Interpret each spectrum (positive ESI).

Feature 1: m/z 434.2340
{"peaks": [[81.0707, 5, "C6H9+"], [91.0549, 7, "C7H7+"], [105.0705, 7, "C8H9+"], [119.0497, 8, "C8H7O+"], [119.0860, 5, "C9H11+"], [133.1016, 6, "C10H13+"], [136.0761, 100, "C8H10NO+"], [147.1172, 11, "C11H15+"], [161.1329, 13, "C12H17+"], [175.1486, 11, "C13H19+"], [203.1799, 56, "C15H23+"], [271.1698, 7, "C18H23O2+"], [281.1541, 4, "C19H21O2+"], [299.1647, 18, "C19H23O3+"], [317.1754, 35, "C19H25O4+"], [416.2227, 5, "C27H30NO3+ loss of H2O"], [434.2335, 24, "precursor"]]}
Assignment: The ion is C27H32NO4+. Estimated probability 0.98. RT 7.3 min.

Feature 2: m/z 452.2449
{"peaks": [[81.0708, 7, "C6H9+"], [91.0550, 9, "C7H7+"], [95.0863, 10, "C7H11+"], [105.0706, 8, "C8H9+"], [107.0499, 8, "C7H7O+"], [107.0862, 8, "C8H11+"], [119.0498, 9, "C8H7O+"], [119.0862, 8, "C9H11+"], [126.0192, 27, "C5H4NO3+"], [133.1017, 7, "C10H13+"], [134.0606, 17, "C8H8NO+"], [136.0762, 100, "C8H10NO+"], [147.1173, 11, "C11H15+"], [149.1331, 11, "C11H17+"], [161.1330, 8, "C12H17+"], [162.0555, 19, "C9H8NO2+"], [175.1488, 32, "C13H19+"], [187.1488, 13, "C14H19+"], [189.1645, 21, "C14H21+"], [203.1802, 32, "C15H23+"], [204.0663, 8, "C11H10NO3+"], [213.1644, 13, "C16H21+"], [216.0664, 11, "C12H10NO3+"], [230.0457, 12, "C12H8NO4+"], [231.1751, 7, "C16H23O+"], [232.0612, 14, "C12H10NO4+"], [248.0561, 14, "C12H10NO5+"], [258.0769, 7, "C14H12NO4+"], [271.1701, 7, "C18H23O2+"], [281.1545, 8, "C19H21O2+"], [299.1652, 23, "C19H23O3+"], [312.1968, 18, "C20H26NO2+"], [317.1758, 16, "C19H25O4+"], [330.2075, 37, "C20H28NO3+"], [416.2233, 19, "C27H30NO3+ loss of 2 H2O"], [434.2340, 47, "C27H32NO4+ loss of H2O"]]}
Assignment: The ion is C27H34NO5+. Estimated probability 0.97. RT 7.2 min.

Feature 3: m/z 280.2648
{"peaks": [[79.0552, 12, "C6H7+"], [81.0708, 88, "C6H9+"], [83.0864, 48, "C6H11+"], [91.0551, 16, "C7H7+"], [93.0708, 24, "C7H9+"], [95.0864, 100, "C7H11+"], [97.0656, 12, "C6H9O+"], [97.1021, 38, "C7H13+"], [100.0765, 18, "C5H10NO+"], [105.0708, 14, "C8H9+"], [107.0864, 25, "C8H11+"], [109.1019, 72, "C8H13+"], [111.0810, 13, "C7H11O+"], [111.1176, 10, "C8H15+"], [114.0920, 16, "C6H12NO+"], [119.0863, 22, "C9H11+"], [121.1018, 32, "C9H13+"], [123.1175, 33, "C9H15+"], [125.0968, 9, "C8H13O+"], [128.1078, 11, "C7H14NO+"], [133.1018, 38, "C10H13+"], [135.1175, 21, "C10H15+"], [137.0967, 9, "C9H13O+"], [137.1332, 13, "C10H17+"], [147.1174, 28, "C11H15+"], [149.1331, 20, "C11H17+"], [151.1487, 13, "C11H19+"], [161.1332, 24], [163.1487, 21, "C12H19+"], [165.1647, 13, "C12H21+"], [175.1490, 15], [179.1803, 15, "C13H23+"], [189.1646, 11], [245.2273, 71, "C18H29+ loss of H2O + NH3"], [263.2379, 75, "C18H31O+ loss of NH3"], [280.2639, 58, "precursor"]]}
Assignment: The ion is C18H34NO+. Class: Fatty Acyls. Estimated probability 0.99. RT 7.3 min.

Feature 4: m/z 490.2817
{"peaks": [[81.0708, 13, "C6H9+"], [95.0864, 12, "C7H11+"], [107.0864, 5, "C8H11+"], [109.1019, 7, "C8H13+"], [119.0862, 5, "C9H11+"], [121.1018, 5, "C9H13+"], [123.1173, 7, "C9H15+"], [135.1173, 7, "C10H15+"], [189.1647, 9, "C14H21+"], [191.1803, 10, "C14H23+"], [204.0661, 6, "C11H10NO3+"], [215.1801, 5, "C16H23+"], [216.0663, 66, "C12H10NO3+"], [225.0794, 5], [230.0464, 6, "C12H8NO4+"], [230.0818, 10, "C13H12NO3+"], [241.0743, 6], [242.0820, 21, "C14H12NO3+"], [244.0974, 10, "C14H14NO3+"], [246.0764, 8], [248.0561, 26, "C12H10NO5+"], [258.0770, 100, "C14H12NO4+"], [260.0925, 4, "C14H14NO4+"], [265.1107, 4], [268.0975, 6, "C16H14NO3+"], [276.0871, 11, "C14H14NO5+"], [282.1136, 16], [286.1090, 4, "C16H16NO4+"], [294.0945, 7], [300.1237, 8, "C17H18NO4+"], [308.1290, 6], [401.2370, 6], [418.2391, 87, "C27H32NO3+ loss of H8O4"], [436.2496, 28, "C27H34NO4+ loss of 3 H2O"], [454.2603, 71, "C27H36NO5+ loss of 2 H2O"], [472.2710, 60, "C27H38NO6+ loss of H2O"]]}
Assignment: The ion is C27H40NO7+. Estimated probability 0.99. RT 7.6 min.

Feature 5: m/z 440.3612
{"peaks": [[85.1021, 25, "C6H13+"], [89.0606, 100, "C4H9O2+"], [133.0865, 49, "C6H13O3+"], [177.1127, 19, "C8H17O4+"], [229.2169, 10, "C14H29O2+"], [283.1762, 19, "C12H27O7+"], [423.3331, 24, "C22H47O7+ loss of NH3"]]}
Assignment: C22H50NO7+; most likely C22H46O7 as [M+NH4]+. No structure assigned. Class: Organooxygen compounds. Estimated probability 0.99. RT 7.3 min.
Candidates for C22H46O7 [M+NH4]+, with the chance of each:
CCCCCCCCCCOCCOCCOCCOCCOCCOCCO: 45%
CC(C)CCCCCCCOCCOCCOCCOCCOCCOCCO: 6%
not listed: 49%

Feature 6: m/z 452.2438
{"peaks": [[81.0707, 16, "C6H9+"], [95.0863, 16, "C7H11+"], [105.0706, 16, "C8H9+"], [107.0498, 15, "C7H7O+"], [107.0862, 13, "C8H11+"], [109.1019, 11, "C8H13+"], [119.0861, 14, "C9H11+"], [126.0191, 13, "C5H4NO3+"], [133.1017, 18, "C10H13+"], [134.0606, 22, "C8H8NO+"], [136.0762, 100, "C8H10NO+"], [138.0191, 26, "C6H4NO3+"], [147.1173, 22, "C11H15+"], [161.1331, 22, "C12H17+"], [162.0555, 27, "C9H8NO2+"], [175.1487, 11, "C13H19+"], [187.1487, 32, "C14H19+"], [189.1644, 98, "C14H21+"], [201.1645, 11, "C15H21+"], [203.1801, 86, "C15H23+"], [204.0661, 11, "C11H10NO3+"], [229.1594, 13, "C16H21O+"], [230.0457, 24, "C12H8NO4+"], [232.0611, 54, "C12H10NO4+"], [246.0768, 14, "C13H12NO4+"], [248.0560, 21, "C12H10NO5+"], [258.0769, 36, "C14H12NO4+"], [271.1700, 24, "C18H23O2+"], [274.0720, 12, "C14H12NO5+"], [299.1649, 27, "C19H23O3+"], [317.1756, 43, "C19H25O4+"], [328.1915, 12, "C20H26NO3+"], [330.2071, 26, "C20H28NO3+"], [337.2748, 16], [416.2232, 23, "C27H30NO3+ loss of 2 H2O"], [434.2339, 77, "C27H32NO4+ loss of H2O"]]}
Assignment: The ion is C27H34NO5+. Estimated probability 0.97. RT 7.4 min.

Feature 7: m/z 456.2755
{"peaks": [[81.0708, 10, "C6H9+"], [95.0863, 9, "C7H11+"], [135.1174, 5, "C10H15+"], [152.0348, 5, "C7H6NO3+"], [164.0712, 5, "C9H10NO2+"], [189.1645, 6, "C14H21+"], [191.1803, 6, "C14H23+"], [200.0712, 4, "C12H10NO2+"], [218.0820, 27, "C12H12NO3+"], [232.0614, 6, "C12H10NO4+"], [236.0925, 10, "C12H14NO4+"], [242.0818, 10, "C14H12NO3+"], [243.0898, 7], [244.0977, 8, "C14H14NO3+"], [260.0926, 39, "C14H14NO4+"], [262.1081, 9, "C14H16NO4+"], [278.1030, 24, "C14H16NO5+"], [284.1290, 5, "C17H18NO3+"], [302.1397, 7, "C17H20NO4+"], [402.2442, 6, "C27H32NO2+ loss of 3 H2O"], [420.2543, 14, "C27H34NO3+ loss of 2 H2O"], [438.2653, 100, "C27H36NO4+ loss of H2O"], [456.2739, 23, "precursor"]]}
Assignment: The ion is C27H38NO5+. This ion alone may not settle the call. Estimated probability 0.90. RT 7.6 min.

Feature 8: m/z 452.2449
{"peaks": [[81.0706, 6, "C6H9+"], [91.0549, 8, "C7H7+"], [95.0861, 4, "C7H11+"], [105.0704, 6, "C8H9+"], [107.0861, 5, "C8H11+"], [109.1017, 4, "C8H13+"], [119.0496, 9, "C8H7O+"], [119.0859, 5, "C9H11+"], [121.1016, 6, "C9H13+"], [126.0189, 43, "C5H4NO3+"], [126.0552, 5, "C6H8NO2+"], [133.1015, 6, "C10H13+"], [136.0759, 100, "C8H10NO+"], [147.1170, 10, "C11H15+"], [149.1327, 7, "C11H17+"], [154.0501, 7, "C7H8NO3+"], [161.1328, 12, "C12H17+"], [173.1328, 10, "C13H17+"], [175.1485, 7, "C13H19+"], [177.1641, 8, "C13H21+"], [189.1640, 5, "C14H21+"], [203.1798, 47, "C15H23+"], [205.1954, 17, "C15H25+"], [213.1640, 6, "C16H21+"], [231.1747, 6, "C16H23O+"], [258.0765, 4, "C14H12NO4+"], [271.1695, 7], [281.1538, 6], [299.1644, 17], [312.1961, 10, "C17H28O5+•"], [317.1751, 23], [330.2068, 70, "C20H28NO3+"], [416.2226, 4, "C27H30NO3+ loss of 2 H2O"], [434.2331, 19, "C27H32NO4+ loss of H2O"]]}
Assignment: The ion is C27H34NO5+. Estimated probability 0.97. RT 7.3 min.

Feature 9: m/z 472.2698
{"peaks": [[81.0708, 29, "C6H9+"], [83.0864, 10, "C6H11+"], [93.0707, 16, "C7H9+"], [95.0864, 32, "C7H11+"], [105.0706, 10, "C8H9+"], [107.0864, 16, "C8H11+"], [109.1019, 20, "C8H13+"], [119.0863, 17, "C9H11+"], [121.1019, 16, "C9H13+"], [123.1173, 12, "C9H15+"], [133.1018, 13, "C10H13+"], [135.1175, 19, "C10H15+"], [147.1175, 10, "C11H15+"], [149.1331, 13, "C11H17+"], [159.1176, 9, "C12H15+"], [161.1332, 9, "C12H17+"], [173.1329, 10, "C13H17+"], [189.1645, 33, "C14H21+"], [191.1803, 11, "C14H23+"], [216.0663, 66, "C12H10NO3+"], [230.0815, 11, "C13H12NO3+"], [242.0820, 22, "C14H12NO3+"], [244.0972, 10, "C14H14NO3+"], [248.0563, 35, "C12H10NO5+"], [258.0770, 100, "C14H12NO4+"], [260.0925, 10, "C14H14NO4+"], [276.0867, 14], [282.1138, 14, "C17H16NO3+"], [409.2753, 15], [410.3076, 9], [418.2391, 56, "C27H32NO3+ loss of 3 H2O"], [436.2486, 36], [437.2680, 12], [454.2602, 79, "C27H36NO5+ loss of H2O"], [455.2809, 24], [472.2702, 27, "precursor"]]}
Assignment: C27H38NO6+; most likely C27H37NO6 as [M+H]+. No structure assigned. Estimated probability 0.94. RT 7.5 min.

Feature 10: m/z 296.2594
{"peaks": [[79.0551, 13, "C6H7+"], [81.0708, 40, "C6H9+"], [83.0864, 27, "C6H11+"], [93.0707, 28, "C7H9+"], [95.0863, 43, "C7H11+"], [97.0656, 9, "C6H9O+"], [97.1019, 11, "C7H13+"], [107.0862, 30, "C8H11+"], [109.1018, 32, "C8H13+"], [111.0812, 6, "C7H11O+"], [119.0861, 5, "C9H11+"], [121.1018, 28, "C9H13+"], [123.1174, 14, "C9H15+"], [125.0967, 6, "C8H13O+"], [131.0860, 7, "C10H11+"], [133.1017, 7, "C10H13+"], [135.0811, 9, "C9H11O+"], [135.1173, 38, "C10H15+"], [137.1330, 11, "C10H17+"], [145.1016, 5, "C11H13+"], [149.0966, 9, "C10H13O+"], [149.1330, 13, "C11H17+"], [151.1487, 7, "C11H19+"], [153.0919, 7, "C9H13O2+"], [153.1279, 72, "C10H17O+"], [163.1123, 7], [163.1486, 6, "C12H19+"], [170.1181, 9, "C9H16NO2+"], [173.1332, 6], [181.1230, 5, "C11H17O2+"], [233.2270, 17, "C17H29+ loss of CH5NO2"], [243.2114, 16, "C18H27+ loss of 2 H2O + NH3"], [251.2376, 9, "C17H31O+ loss of CH3NO"], [261.2221, 29, "C18H29O+ loss of H2O + NH3"], [279.2326, 100, "C18H31O2+ loss of NH3"], [296.2593, 29, "precursor"]]}
Assignment: The ion is C18H34NO2+. Estimated probability 1.00. RT 7.2 min.

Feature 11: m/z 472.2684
{"peaks": [[81.0708, 16, "C6H9+"], [89.0605, 6], [93.0708, 5, "C7H9+"], [95.0863, 16, "C7H11+"], [107.0863, 7, "C8H11+"], [109.1019, 9, "C8H13+"], [116.0713, 14, "C5H10NO2+"], [119.0863, 7, "C9H11+"], [121.1018, 8, "C9H13+"], [123.1174, 7, "C9H15+"], [135.1174, 10, "C10H15+"], [149.1330, 5, "C11H17+"], [162.1130, 13, "C7H16NO3+"], [175.1488, 5, "C13H19+"], [189.1645, 14, "C14H21+"], [191.1801, 12, "C14H23+"], [204.0660, 7, "C11H10NO3+"], [208.1187, 39, "C8H18NO5+"], [216.0663, 73, "C12H10NO3+"], [225.0792, 6], [230.0817, 10, "C13H12NO3+"], [234.0765, 6, "C12H12NO4+"], [241.0738, 7], [242.0820, 23, "C14H12NO3+"], [244.0974, 11, "C14H14NO3+"], [246.0769, 9, "C13H12NO4+"], [248.0561, 32, "C12H10NO5+"], [258.0769, 100, "C14H12NO4+"], [268.0980, 6, "C16H14NO3+"], [276.0863, 11], [282.1135, 16, "C17H16NO3+"], [294.0939, 6], [300.1239, 9, "C17H18NO4+"], [418.2389, 66, "C27H32NO3+ loss of 3 H2O"], [436.2477, 23], [454.2589, 58]]}
Assignment: C27H38NO6+; most likely C27H37NO6 as [M+H]+. No structure assigned. Estimated probability 0.96. RT 7.4 min.

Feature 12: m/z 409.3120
{"peaks": [[81.0708, 54, "C6H9+"], [83.0865, 63, "C6H11+"], [93.0707, 45, "C7H9+"], [95.0864, 48, "C7H11+"], [107.0863, 88, "C8H11+"], [109.1020, 37, "C8H13+"], [119.0863, 26, "C9H11+"], [121.1019, 47, "C9H13+"], [123.1172, 20, "C9H15+"], [133.1020, 18, "C10H13+"], [135.1172, 26, "C10H15+"], [155.0861, 82, "C12H11+"], [157.1019, 95, "C12H13+"], [159.1175, 72, "C12H15+"], [161.1332, 15, "C12H17+"], [177.1647, 28, "C13H21+"], [183.1177, 34, "C14H15+"], [195.1180, 33, "C15H15+"], [197.1336, 20, "C15H17+"], [207.1177, 20, "C16H15+"], [209.1332, 41, "C16H17+"], [221.1330, 22, "C17H17+"], [223.1488, 17, "C17H19+"], [233.1334, 17], [239.1442, 21, "C17H19O+"], [247.1491, 36], [249.1648, 52, "C19H21+"], [249.2214, 23], [261.1644, 27], [265.1595, 49, "C19H21O+"], [267.1754, 85, "C19H23O+"], [289.1961, 26], [303.2117, 37], [373.2900, 67, "C28H37+ loss of 2 H2O"], [391.3006, 95, "C28H39O+ loss of H2O"], [409.3118, 100, "precursor"]]}
Assignment: The ion is C28H41O2+. Estimated probability 0.95. RT 7.6 min.

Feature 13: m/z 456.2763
{"peaks": [[81.0708, 6, "C6H9+"], [95.0863, 6, "C7H11+"], [105.0706, 7, "C8H9+"], [107.0862, 5, "C8H11+"], [119.0862, 5, "C9H11+"], [133.1017, 14, "C10H13+"], [136.0398, 6, "C7H6NO2+"], [147.1174, 7, "C11H15+"], [149.1330, 5, "C11H17+"], [150.0192, 12, "C7H4NO3+"], [173.1332, 11, "C13H17+"], [187.1488, 10, "C14H19+"], [189.1645, 91, "C14H21+"], [202.0870, 21, "C12H12NO2+"], [216.0663, 20, "C12H10NO3+"], [216.1006, 5], [220.0975, 6, "C12H14NO3+"], [232.0977, 19, "C13H14NO3+"], [234.0769, 31, "C12H12NO4+"], [234.1119, 6], [242.0817, 6, "C14H12NO3+"], [244.0976, 26, "C14H14NO3+"], [250.1080, 11, "C13H16NO4+"], [252.0874, 19, "C12H14NO5+"], [258.1133, 8, "C15H16NO3+"], [262.1083, 44, "C14H16NO4+"], [276.1240, 16, "C15H18NO4+"], [402.2442, 14, "C27H32NO2+ loss of 3 H2O"], [420.2547, 100, "C27H34NO3+ loss of 2 H2O"], [438.2654, 93, "C27H36NO4+ loss of H2O"]]}
Assignment: The ion is C27H38NO5+. Estimated probability 1.00. RT 7.4 min.

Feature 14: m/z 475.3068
{"peaks": [[81.0708, 16, "C6H9+"], [83.0864, 37, "C6H11+"], [95.0864, 7, "C7H11+"], [107.0863, 7, "C8H11+"], [109.0656, 11, "C7H9O+"], [109.1020, 5, "C8H13+"], [119.0861, 7, "C9H11+"], [125.0968, 6, "C8H13O+"], [125.1332, 34, "C9H17+"], [127.0760, 21, "C7H11O2+"], [133.1018, 6, "C10H13+"], [137.0603, 6, "C8H9O2+"], [161.0967, 23, "C11H13O+"], [171.1175, 5, "C13H15+"], [173.1329, 5, "C13H17+"], [177.0903, 5], [179.1073, 100, "C11H15O2+"], [189.0917, 17, "C12H13O2+"], [196.0952, 53], [197.1333, 6, "C15H17+"], [201.1283, 7, "C14H17O+"], [207.1022, 16, "C12H15O3+"], [215.1097, 5], [215.1438, 23, "C15H19O+"], [233.1543, 13, "C15H21O2+"], [236.1503, 7], [237.1525, 5], [243.1389, 10, "C16H19O2+"], [285.2221, 10, "C20H29O+"], [303.2329, 93, "C20H31O2+"], [313.2173, 17, "C21H29O2+"], [331.2279, 10, "C21H31O3+"], [349.2389, 6, "C21H33O4+"], [457.2184, 7], [457.2897, 6], [475.3036, 9, "precursor"]]}
Assignment: The ion is C28H43O6+. Class: Prenol lipids. Estimated probability 0.94. RT 7.4 min.

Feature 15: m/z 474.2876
{"peaks": [[81.0708, 9, "C6H9+"], [95.0864, 9, "C7H11+"], [107.0863, 5, "C8H11+"], [109.1019, 5, "C8H13+"], [123.1175, 4, "C9H15+"], [135.1175, 6, "C10H15+"], [152.0347, 4, "C7H6NO3+"], [189.1645, 6, "C14H21+"], [191.1805, 7, "C14H23+"], [200.0714, 17, "C12H10NO2+"], [214.0871, 5, "C13H12NO2+"], [218.0825, 19, "C12H12NO3+"], [226.0871, 7, "C14H12NO2+"], [230.0822, 5, "C13H12NO3+"], [232.0615, 13, "C12H10NO4+"], [236.0928, 7, "C12H14NO4+"], [242.0820, 36, "C14H12NO3+"], [243.0893, 7], [244.0982, 8, "C14H14NO3+"], [259.0802, 5], [260.0930, 34, "C14H14NO4+"], [262.1086, 8, "C14H16NO4+"], [266.1205, 5], [278.1028, 23, "C14H16NO5+"], [284.1292, 7, "C17H18NO3+"], [302.1398, 6, "C17H20NO4+"], [402.2442, 27, "C27H32NO2+ loss of H8O4"], [420.2528, 20, "C24H36O6+•"], [421.2661, 4], [438.2654, 100, "C27H36NO4+ loss of 2 H2O"], [456.2753, 55, "C27H38NO5+ loss of H2O"]]}
Assignment: The ion is C27H40NO6+. Estimated probability 1.00. RT 7.6 min.

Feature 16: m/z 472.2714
{"peaks": [[81.0708, 21, "C6H9+"], [83.0863, 10, "C6H11+"], [88.0401, 10, "C3H6NO2+"], [93.0706, 10, "C7H9+"], [95.0863, 21, "C7H11+"], [107.0863, 10, "C8H11+"], [109.1019, 12, "C8H13+"], [116.0713, 36, "C5H10NO2+"], [119.0861, 11, "C9H11+"], [121.1018, 11, "C9H13+"], [123.1175, 10, "C9H15+"], [133.1017, 13, "C10H13+"], [135.1175, 13, "C10H15+"], [149.1332, 12, "C11H17+"], [162.1131, 23, "C7H16NO3+"], [173.1331, 15, "C13H17+"], [187.1489, 11, "C14H19+"], [189.1645, 74, "C14H21+"], [200.0712, 29, "C12H10NO2+"], [208.1187, 63, "C8H18NO5+"], [216.0663, 40, "C12H10NO3+"], [230.0820, 22, "C13H12NO3+"], [232.0612, 53, "C12H10NO4+"], [242.0820, 45, "C14H12NO3+"], [248.0558, 20, "C12H10NO5+"], [256.0974, 10, "C15H14NO3+"], [258.0769, 54, "C14H12NO4+"], [276.0868, 10], [278.1031, 19, "C14H16NO5+"], [339.2910, 12], [380.3168, 25], [400.2286, 33, "C27H30NO2+ loss of H8O4"], [418.2390, 41, "C27H32NO3+ loss of 3 H2O"], [436.2500, 60, "C27H34NO4+ loss of 2 H2O"], [454.2602, 100, "C27H36NO5+ loss of H2O"], [472.2715, 42, "precursor"]]}
Assignment: The ion is C27H38NO6+. Estimated probability 0.97. RT 7.3 min.

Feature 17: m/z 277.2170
{"peaks": [[79.0552, 36, "C6H7+"], [81.0708, 43, "C6H9+"], [83.0865, 11, "C6H11+"], [91.0551, 20, "C7H7+"], [93.0707, 67, "C7H9+"], [95.0501, 6, "C6H7O+"], [95.0864, 31, "C7H11+"], [97.0654, 6, "C6H9O+"], [97.1021, 6, "C7H13+"], [99.0813, 19, "C6H11O+"], [105.0707, 18, "C8H9+"], [107.0863, 46, "C8H11+"], [109.1019, 13, "C8H13+"], [117.0706, 5, "C9H9+"], [119.0864, 14, "C9H11+"], [121.1019, 47, "C9H13+"], [131.0864, 6, "C10H11+"], [133.1019, 15, "C10H13+"], [135.1174, 62, "C10H15+"], [145.1018, 6, "C11H13+"], [147.1174, 13, "C11H15+"], [149.1331, 21, "C11H17+"], [151.1123, 14, "C10H15O+"], [159.1173, 8, "C12H15+"], [161.0967, 6, "C11H13O+"], [161.1331, 17, "C12H17+"], [163.1124, 7, "C11H15O+"], [163.1489, 7, "C12H19+"], [167.1075, 5, "C10H15O2+"], [171.1176, 5], [175.1491, 6, "C13H19+"], [179.1437, 57, "C12H19O+ loss of C6H10O"], [185.1332, 7], [221.1537, 7], [259.2064, 7, "C18H27O+ loss of H2O"], [277.2169, 100, "precursor"]]}
Assignment: The ion is C18H29O2+. May be an in-source fragment. Estimated probability 1.00. RT 7.3 min.

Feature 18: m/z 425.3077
{"peaks": [[81.0708, 38, "C6H9+"], [83.0864, 44, "C6H11+"], [93.0707, 18, "C7H9+"], [95.0864, 32, "C7H11+"], [105.0704, 12, "C8H9+"], [107.0863, 19, "C8H11+"], [109.1019, 20, "C8H13+"], [119.0861, 14, "C9H11+"], [121.1019, 20, "C9H13+"], [123.1175, 14, "C9H15+"], [131.0862, 11, "C10H11+"], [133.1017, 15, "C10H13+"], [135.1170, 11, "C10H15+"], [145.1017, 14, "C11H13+"], [157.1019, 16, "C12H13+"], [159.1176, 11, "C12H15+"], [173.0968, 41, "C12H13O+"], [183.1177, 13, "C14H15+"], [191.1072, 11, "C12H15O2+"], [195.1174, 11, "C15H15+"], [197.1333, 15, "C15H17+"], [213.1282, 13, "C15H17O+"], [225.1283, 11, "C16H17O+"], [239.1439, 41, "C17H19O+"], [243.1389, 12, "C16H19O2+"], [265.1594, 21, "C19H21O+"], [283.1699, 27, "C19H23O2+"], [301.1790, 16], [337.2173, 14, "C23H29O2+ loss of C5H12O"], [363.2691, 30, "C26H35O+ loss of C2H6O2"], [379.3017, 17, "C27H39O+ loss of CH2O2"], [381.2796, 15, "C26H37O2+ loss of C2H4O"], [384.2087, 39], [389.2850, 24, "C28H37O+ loss of 2 H2O"], [407.2957, 100, "C28H39O2+ loss of H2O"], [425.3075, 91, "precursor"]]}
Assignment: Ion formula probably C28H41O3+. Estimated probability 0.83. RT 7.4 min.

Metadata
Listed for the study as a whole: Epicoccum, Bacillus
Instrument: Q Exactive
Preparation in this study: Crude extracts of 1 L cultures grown for 1 week; analysed on a Q Exactive mass spectrometer.
Sample metadata: time: 1 week; setting: light; material: crude extract of culture
Data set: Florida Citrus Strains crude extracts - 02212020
Keywords: citrus
